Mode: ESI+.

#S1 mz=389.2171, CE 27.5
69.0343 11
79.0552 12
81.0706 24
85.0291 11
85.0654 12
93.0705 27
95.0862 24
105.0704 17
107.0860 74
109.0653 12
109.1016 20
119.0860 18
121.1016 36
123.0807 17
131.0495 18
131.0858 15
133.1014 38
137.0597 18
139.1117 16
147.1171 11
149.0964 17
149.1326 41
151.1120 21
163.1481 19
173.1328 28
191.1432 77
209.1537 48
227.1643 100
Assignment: Ion C19H33O8+, likely [M+H]+ of C19H32O8; structure open. Class: Fatty Acyls. (p = 0.95).
Peaks:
69.0343 = C4H5O+
79.0552 = C6H7+
81.0706 = C6H9+
85.0291 = C4H5O2+
85.0654 = C5H9O+
93.0705 = C7H9+
95.0862 = C7H11+
105.0704 = C8H9+
107.0860 = C8H11+
109.0653 = C7H9O+
109.1016 = C8H13+
119.0860 = C9H11+
121.1016 = C9H13+
123.0807 = C8H11O+
131.0495 = C9H7O+
131.0858 = C10H11+
133.1014 = C10H13+
137.0597 = C8H9O2+
139.1117 = C9H15O+
147.1171 = C11H15+
149.0964 = C10H13O+
149.1326 = C11H17+
151.1120 = C10H15O+
163.1481 = C12H19+
173.1328 = C13H17+
191.1432 = C13H19O+ (C6H14O7 lost)
209.1537 = C13H21O2+ (C6H12O6 lost)
227.1643 = C13H23O3+ (C6H10O5 lost)

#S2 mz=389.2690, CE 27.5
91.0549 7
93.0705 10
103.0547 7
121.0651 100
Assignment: The ion is C24H37O4+. (p = 0.94).
Peaks:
91.0549 = C7H7+
93.0705 = C7H9+
103.0547 = C8H7+
121.0651 = C8H9O+

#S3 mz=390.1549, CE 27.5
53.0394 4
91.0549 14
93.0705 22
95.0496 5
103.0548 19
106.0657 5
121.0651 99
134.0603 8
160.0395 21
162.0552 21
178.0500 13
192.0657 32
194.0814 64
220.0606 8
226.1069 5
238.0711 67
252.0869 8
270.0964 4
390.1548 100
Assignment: Best ion formula, uncertain: C20H24NO7+. (p = 0.84).
Peaks:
53.0394 = C4H5+
91.0549 = C7H7+
93.0705 = C7H9+
95.0496 = C6H7O+
103.0548 = C8H7+
106.0657 = C7H8N+
121.0651 = C8H9O+
134.0603 = C8H8NO+
160.0395 = C9H6NO2+
162.0552 = C9H8NO2+
178.0500 = C9H8NO3+
192.0657 = C10H10NO3+ (C10H14O4 lost)
194.0814 = C10H12NO3+ (C10H12O4 lost)
220.0606 = C11H10NO4+ (C9H14O3 lost)
238.0711 = C11H12NO5+ (C9H12O2 lost)
252.0869 = C12H14NO5+ (C8H10O2 lost)
390.1548 = C20H24NO7+ precursor

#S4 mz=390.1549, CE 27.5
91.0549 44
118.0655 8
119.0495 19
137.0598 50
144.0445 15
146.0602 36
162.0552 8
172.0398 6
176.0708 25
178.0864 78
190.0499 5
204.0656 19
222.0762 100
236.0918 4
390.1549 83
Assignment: The ion is C20H24NO7+. (p = 0.94).
Peaks:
91.0549 = C7H7+
118.0655 = C8H8N+
119.0495 = C8H7O+
137.0598 = C8H9O2+
144.0445 = C9H6NO+
146.0602 = C9H8NO+
162.0552 = C9H8NO2+
172.0398 = C10H6NO2+
176.0708 = C10H10NO2+
178.0864 = C10H12NO2+
190.0499 = C10H8NO3+
204.0656 = C11H10NO3+ (C9H14O4 lost)
222.0762 = C11H12NO4+ (C9H12O3 lost)
236.0918 = C12H14NO4+ (C8H10O3 lost)
390.1549 = C20H24NO7+ precursor

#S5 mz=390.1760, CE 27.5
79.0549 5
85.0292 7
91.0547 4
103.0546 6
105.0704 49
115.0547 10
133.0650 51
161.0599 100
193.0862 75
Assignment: [M+NH4]+ of Syringin (C17H24O9); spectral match. COc1cc(C=CCO)cc(OC)c1OC1OC(CO)C(O)C(O)C1O Stereochemistry is not determined. (Organic oxygen compounds / Organooxygen compounds).
Peaks:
79.0549 = C6H7+
85.0292 = C4H5O2+
91.0547 = C7H7+
103.0546 = C8H7+
105.0704 = C8H9+
115.0547 = C9H7+
133.0650 = C9H9O+
161.0599 = C10H9O2+
193.0862 = C11H13O3+ (C6H15NO6 lost)

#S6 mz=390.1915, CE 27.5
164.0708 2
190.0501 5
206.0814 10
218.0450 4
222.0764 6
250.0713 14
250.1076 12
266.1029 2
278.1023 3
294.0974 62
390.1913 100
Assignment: Best ion formula, uncertain: C21H28NO6+. (p = 0.61).
Possible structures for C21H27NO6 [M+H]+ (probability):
0.15 CCNc1cc(O)c2c(c1)C=CCC(O)C(O)C(=O)C=CC(C)C(C)OC2=O
0.85 not listed
Peaks:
164.0708 = C9H10NO2+
190.0501 = C10H8NO3+
206.0814 = C11H12NO3+ (C10H16O3 lost)
218.0450 = C11H8NO4+ (C10H20O2 lost)
222.0764 = C11H12NO4+ (C10H16O2 lost)
250.0713 = C12H12NO5+ (C9H16O lost)
250.1076 = C13H16NO4+ (C8H12O2 lost)
266.1029 = C13H16NO5+ (C8H12O lost)
278.1023 = C14H16NO5+ (C7H12O lost)
294.0974 = C14H16NO6+ (C7H12 lost)
390.1913 = C21H28NO6+ precursor

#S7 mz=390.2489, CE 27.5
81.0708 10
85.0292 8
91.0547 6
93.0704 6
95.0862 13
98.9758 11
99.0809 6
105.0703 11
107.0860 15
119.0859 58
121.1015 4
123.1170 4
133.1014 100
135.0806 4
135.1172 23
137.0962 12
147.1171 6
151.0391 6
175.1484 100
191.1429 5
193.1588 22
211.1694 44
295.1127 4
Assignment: Ion C19H36NO7+, likely [M+NH4]+ of C19H32O7; structure open. Class: Prenol lipids. (p = 0.97).
Peaks:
81.0708 = C6H9+
85.0292 = C4H5O2+
91.0547 = C7H7+
93.0704 = C7H9+
95.0862 = C7H11+
99.0809 = C6H11O+
105.0703 = C8H9+
107.0860 = C8H11+
119.0859 = C9H11+
121.1015 = C9H13+
123.1170 = C9H15+
133.1014 = C10H13+
135.0806 = C9H11O+
135.1172 = C10H15+
137.0962 = C9H13O+
147.1171 = C11H15+
151.0391 = C8H7O3+
175.1484 = C13H19+
191.1429 = C13H19O+ (C6H17NO6 lost)
193.1588 = C13H21O+ (C6H15NO6 lost)
211.1694 = C13H23O2+ (C6H13NO5 lost)

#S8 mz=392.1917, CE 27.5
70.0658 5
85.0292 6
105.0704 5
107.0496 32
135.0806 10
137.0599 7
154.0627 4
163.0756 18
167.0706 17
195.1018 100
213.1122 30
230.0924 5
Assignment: Ion C17H30NO9+, likely [M+NH4]+ of C17H26O9; structure open. Class: Organooxygen compounds. (p = 0.97).
Possible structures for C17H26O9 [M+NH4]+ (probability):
0.47 Dihydrosyringin, COc1cc(CCCO)cc(OC)c1OC1OC(CO)C(O)C(O)C1O
0.53 not listed
Peaks:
85.0292 = C4H5O2+
105.0704 = C8H9+
107.0496 = C7H7O+
135.0806 = C9H11O+
137.0599 = C8H9O2+
163.0756 = C10H11O2+
167.0706 = C9H11O3+
195.1018 = C11H15O3+ (C6H15NO6 lost)
213.1122 = C11H17O4+ (C6H13NO5 lost)

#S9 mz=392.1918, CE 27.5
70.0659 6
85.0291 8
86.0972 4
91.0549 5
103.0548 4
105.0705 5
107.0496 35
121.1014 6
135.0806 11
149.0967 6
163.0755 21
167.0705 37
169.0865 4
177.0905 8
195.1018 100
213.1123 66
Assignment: Ion C17H30NO9+, likely [M+NH4]+ of C17H26O9; structure open. Class: Organooxygen compounds. (p = 0.97).
Possible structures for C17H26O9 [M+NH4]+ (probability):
0.47 Dihydrosyringin, COc1cc(CCCO)cc(OC)c1OC1OC(CO)C(O)C(O)C1O
0.53 not listed
Peaks:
85.0291 = C4H5O2+
91.0549 = C7H7+
103.0548 = C8H7+
105.0705 = C8H9+
107.0496 = C7H7O+
121.1014 = C9H13+
135.0806 = C9H11O+
149.0967 = C10H13O+
163.0755 = C10H11O2+
167.0705 = C9H11O3+
169.0865 = C9H13O3+
177.0905 = C11H13O2+
195.1018 = C11H15O3+ (C6H15NO6 lost)
213.1123 = C11H17O4+ (C6H13NO5 lost)

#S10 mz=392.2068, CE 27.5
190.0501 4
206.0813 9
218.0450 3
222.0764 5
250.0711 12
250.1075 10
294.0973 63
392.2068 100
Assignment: Ion C21H30NO6+, likely [M+H]+ of C21H29NO6; structure open. (p = 0.82).
Peaks:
190.0501 = C10H8NO3+
206.0813 = C11H12NO3+ (C10H18O3 lost)
218.0450 = C11H8NO4+ (C10H22O2 lost)
222.0764 = C11H12NO4+ (C10H18O2 lost)
250.0711 = C12H12NO5+ (C9H18O lost)
250.1075 = C13H16NO4+ (C8H14O2 lost)
294.0973 = C14H16NO6+ (C7H14 lost)
392.2068 = C21H30NO6+ precursor

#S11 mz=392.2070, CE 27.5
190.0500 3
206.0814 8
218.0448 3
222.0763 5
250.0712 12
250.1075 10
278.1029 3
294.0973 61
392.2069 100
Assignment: Ion C21H30NO6+, likely [M+H]+ of C21H29NO6; structure open. (p = 0.82).
Peaks:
190.0500 = C10H8NO3+
206.0814 = C11H12NO3+ (C10H18O3 lost)
218.0448 = C11H8NO4+ (C10H22O2 lost)
222.0763 = C11H12NO4+ (C10H18O2 lost)
250.0712 = C12H12NO5+ (C9H18O lost)
250.1075 = C13H16NO4+ (C8H14O2 lost)
278.1029 = C14H16NO5+ (C7H14O lost)
294.0973 = C14H16NO6+ (C7H14 lost)
392.2069 = C21H30NO6+ precursor

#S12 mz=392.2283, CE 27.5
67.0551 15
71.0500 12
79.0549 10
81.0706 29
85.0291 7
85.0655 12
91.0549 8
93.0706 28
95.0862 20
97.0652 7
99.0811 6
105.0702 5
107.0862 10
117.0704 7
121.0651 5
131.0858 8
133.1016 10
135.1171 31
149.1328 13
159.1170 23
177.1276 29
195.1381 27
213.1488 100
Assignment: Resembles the [M+NH4]+ spectrum of 12:4+3O fatty acyl hexoside (O=C(O)CC1CCC(=O)C1CC=CCCOC1OC(CO)C(O)C(O)C1O, m/z 406.2072); the precursor differs by +H2 -O. Formula C18H30O8, [M+NH4]+. Suggests a carbonyl reduced to CH2. The formula is firmer than the structure.
Peaks:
67.0551 = C5H7+
71.0500 = C4H7O+
79.0549 = C6H7+
81.0706 = C6H9+
85.0291 = C4H5O2+
85.0655 = C5H9O+
91.0549 = C7H7+
93.0706 = C7H9+
95.0862 = C7H11+
97.0652 = C6H9O+
99.0811 = C6H11O+
105.0702 = C8H9+
107.0862 = C8H11+
117.0704 = C9H9+
121.0651 = C8H9O+
131.0858 = C10H11+
133.1016 = C10H13+
135.1171 = C10H15+
149.1328 = C11H17+
159.1170 = C12H15+
177.1276 = C12H17O+
195.1381 = C12H19O2+ (C6H15NO6 lost)
213.1488 = C12H21O3+ (C6H13NO5 lost)

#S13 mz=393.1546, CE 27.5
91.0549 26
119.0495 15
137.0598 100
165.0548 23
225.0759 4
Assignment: Ion C20H25O8+, likely [M+H]+ of C20H24O8; structure open. (p = 0.73).
Peaks:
91.0549 = C7H7+
119.0495 = C8H7O+
137.0598 = C8H9O2+
165.0548 = C9H9O3+
225.0759 = C11H13O5+ (C9H12O3 lost)

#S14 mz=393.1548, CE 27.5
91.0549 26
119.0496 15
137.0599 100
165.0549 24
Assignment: Ion C20H25O8+, likely [M+H]+ of C20H24O8; structure open. (p = 0.73).
Peaks:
91.0549 = C7H7+
119.0496 = C8H7O+
137.0599 = C8H9O2+
165.0549 = C9H9O3+

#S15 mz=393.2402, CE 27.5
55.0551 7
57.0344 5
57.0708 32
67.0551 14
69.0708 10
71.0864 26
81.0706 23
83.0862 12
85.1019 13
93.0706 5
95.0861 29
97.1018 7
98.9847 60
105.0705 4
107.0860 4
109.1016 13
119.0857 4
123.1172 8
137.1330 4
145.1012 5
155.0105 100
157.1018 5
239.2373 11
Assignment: The ion is C19H38O6P+. Class: Glycerophospholipids. (p = 1.00).
Possible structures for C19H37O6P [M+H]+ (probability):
0.30 CPA(16:0/0:0), CCCCCCCCCCCCCCCC(=O)OCC1COP(=O)(O)O1
0.70 not listed
Peaks:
55.0551 = C4H7+
57.0344 = C3H5O+
57.0708 = C4H9+
67.0551 = C5H7+
69.0708 = C5H9+
71.0864 = C5H11+
81.0706 = C6H9+
83.0862 = C6H11+
85.1019 = C6H13+
93.0706 = C7H9+
95.0861 = C7H11+
97.1018 = C7H13+
98.9847 = H4O4P+
105.0705 = C8H9+
107.0860 = C8H11+
109.1016 = C8H13+
119.0857 = C9H11+
123.1172 = C9H15+
137.1330 = C10H17+
145.1012 = C11H13+
155.0105 = C3H8O5P+
157.1018 = C12H13+
239.2373 = C16H31O+ (C3H7O5P lost)

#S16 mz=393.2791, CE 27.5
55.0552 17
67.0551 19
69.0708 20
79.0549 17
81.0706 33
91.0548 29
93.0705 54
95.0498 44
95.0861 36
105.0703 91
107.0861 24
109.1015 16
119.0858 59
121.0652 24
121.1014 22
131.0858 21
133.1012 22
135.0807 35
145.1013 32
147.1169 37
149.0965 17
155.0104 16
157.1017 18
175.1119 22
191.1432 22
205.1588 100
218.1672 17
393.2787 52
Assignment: Best ion formula, uncertain: C27H37O2+. (p = 0.81).
Peaks:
55.0552 = C4H7+
67.0551 = C5H7+
69.0708 = C5H9+
79.0549 = C6H7+
81.0706 = C6H9+
91.0548 = C7H7+
93.0705 = C7H9+
95.0498 = C6H7O+
95.0861 = C7H11+
105.0703 = C8H9+
107.0861 = C8H11+
109.1015 = C8H13+
119.0858 = C9H11+
121.0652 = C8H9O+
121.1014 = C9H13+
131.0858 = C10H11+
133.1012 = C10H13+
135.0807 = C9H11O+
145.1013 = C11H13+
147.1169 = C11H15+
149.0965 = C10H13O+
157.1017 = C12H13+
175.1119 = C12H15O+
191.1432 = C13H19O+
205.1588 = C14H21O+ (C13H16O lost)
218.1672 = C15H22O+•
393.2787 = C27H37O2+ precursor

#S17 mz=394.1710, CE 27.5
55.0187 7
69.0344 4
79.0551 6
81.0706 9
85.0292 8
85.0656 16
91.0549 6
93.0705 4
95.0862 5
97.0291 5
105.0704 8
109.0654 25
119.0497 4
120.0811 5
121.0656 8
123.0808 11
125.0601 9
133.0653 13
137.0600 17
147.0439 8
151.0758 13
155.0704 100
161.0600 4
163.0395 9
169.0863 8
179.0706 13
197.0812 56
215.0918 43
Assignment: The ion is C16H28NO10+. (p = 1.00).
Peaks:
55.0187 = C3H3O+
69.0344 = C4H5O+
79.0551 = C6H7+
81.0706 = C6H9+
85.0292 = C4H5O2+
85.0656 = C5H9O+
91.0549 = C7H7+
93.0705 = C7H9+
95.0862 = C7H11+
97.0291 = C5H5O2+
105.0704 = C8H9+
109.0654 = C7H9O+
119.0497 = C8H7O+
121.0656 = C8H9O+
123.0808 = C8H11O+
125.0601 = C7H9O2+
133.0653 = C9H9O+
137.0600 = C8H9O2+
147.0439 = C9H7O2+
151.0758 = C9H11O2+
155.0704 = C8H11O3+
161.0600 = C10H9O2+
163.0395 = C9H7O3+
169.0863 = C9H13O3+
179.0706 = C10H11O3+
197.0812 = C10H13O4+ (C6H15NO6 lost)
215.0918 = C10H15O5+ (C6H13NO5 lost)

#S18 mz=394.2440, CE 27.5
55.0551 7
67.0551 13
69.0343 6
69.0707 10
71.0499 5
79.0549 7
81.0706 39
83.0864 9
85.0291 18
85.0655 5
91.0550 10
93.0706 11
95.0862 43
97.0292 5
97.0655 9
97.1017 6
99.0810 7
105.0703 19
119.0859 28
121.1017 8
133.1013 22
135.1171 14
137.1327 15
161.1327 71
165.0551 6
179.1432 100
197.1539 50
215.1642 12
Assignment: Level 3: related to the [M+NH4]+ ion of a known compound, CC(=O)CCC1=C(C)C(OC2OC(CO)C(O)C(O)C2O)C(O)CC1(C)C, with -C (-12.0000 Da). Likely C18H32O8, observed as [M+NH4]+. The scaffold is a hypothesis.
Peaks:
55.0551 = C4H7+
67.0551 = C5H7+
69.0343 = C4H5O+
69.0707 = C5H9+
71.0499 = C4H7O+
79.0549 = C6H7+
81.0706 = C6H9+
83.0864 = C6H11+
85.0291 = C4H5O2+
85.0655 = C5H9O+
91.0550 = C7H7+
93.0706 = C7H9+
95.0862 = C7H11+
97.0292 = C5H5O2+
97.0655 = C6H9O+
97.1017 = C7H13+
99.0810 = C6H11O+
105.0703 = C8H9+
119.0859 = C9H11+
121.1017 = C9H13+
133.1013 = C10H13+
135.1171 = C10H15+
137.1327 = C10H17+
161.1327 = C12H17+
179.1432 = C12H19O+
197.1539 = C12H21O2+ (C6H15NO6 lost)
215.1642 = C12H23O3+ (C6H13NO5 lost)

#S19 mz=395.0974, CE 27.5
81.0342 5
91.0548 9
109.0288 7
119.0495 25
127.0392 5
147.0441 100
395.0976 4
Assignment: Best ion formula, uncertain: C18H19O10+. (p = 0.85).
Peaks:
81.0342 = C5H5O+
91.0548 = C7H7+
109.0288 = C6H5O2+
119.0495 = C8H7O+
127.0392 = C6H7O3+
147.0441 = C9H7O2+
395.0976 = C18H19O10+ precursor

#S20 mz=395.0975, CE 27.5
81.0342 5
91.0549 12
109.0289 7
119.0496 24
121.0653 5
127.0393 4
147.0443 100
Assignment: Best ion formula, uncertain: C18H19O10+. (p = 0.85).
Peaks:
81.0342 = C5H5O+
91.0549 = C7H7+
109.0289 = C6H5O2+
119.0496 = C8H7O+
121.0653 = C8H9O+
127.0393 = C6H7O3+
147.0443 = C9H7O2+

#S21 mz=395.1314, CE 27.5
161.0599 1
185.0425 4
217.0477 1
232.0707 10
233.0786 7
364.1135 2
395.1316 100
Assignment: Syringin, C17H24O9, [M+Na]+, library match (level 2). SMILES COc1cc(C=CCO)cc(OC)c1OC1OC(CO)C(O)C(O)C1O No standard was run, so an isomer is possible. (Organic oxygen compounds / Organooxygen compounds). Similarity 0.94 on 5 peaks.
Peaks:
185.0425 = C6H10NaO5+
217.0477 = C10H10NaO4+ (C7H14O5 lost)
232.0707 = C11H13NaO4+•
233.0786 = C11H14NaO4+ (C6H10O5 lost)
364.1135 = C16H21NaO8+•
395.1316 = C17H24NaO9+ precursor

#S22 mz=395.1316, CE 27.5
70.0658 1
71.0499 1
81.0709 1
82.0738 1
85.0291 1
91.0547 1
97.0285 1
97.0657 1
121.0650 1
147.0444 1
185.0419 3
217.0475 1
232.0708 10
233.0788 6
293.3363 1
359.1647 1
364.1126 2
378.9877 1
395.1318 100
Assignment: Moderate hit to Syringin, COc1cc(C=CCO)cc(OC)c1OC1OC(CO)C(O)C(O)C1O; C17H24O9 as [M+Na]+. The formula is firmer than the structure. Belongs to Organooxygen compounds. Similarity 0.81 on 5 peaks.
Peaks:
185.0419 = C6H10NaO5+
217.0475 = C10H10NaO4+ (C7H14O5 lost)
232.0708 = C11H13NaO4+•
233.0788 = C11H14NaO4+ (C6H10O5 lost)
364.1126 = C16H21NaO8+•
395.1318 = C17H24NaO9+ precursor

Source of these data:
Species named by the depositors: Osmanthus fragrans
MS platform: Q Exactive
Title: Reference metabolome of Osmanthus fragrans, several tissues, redundant spectra removed
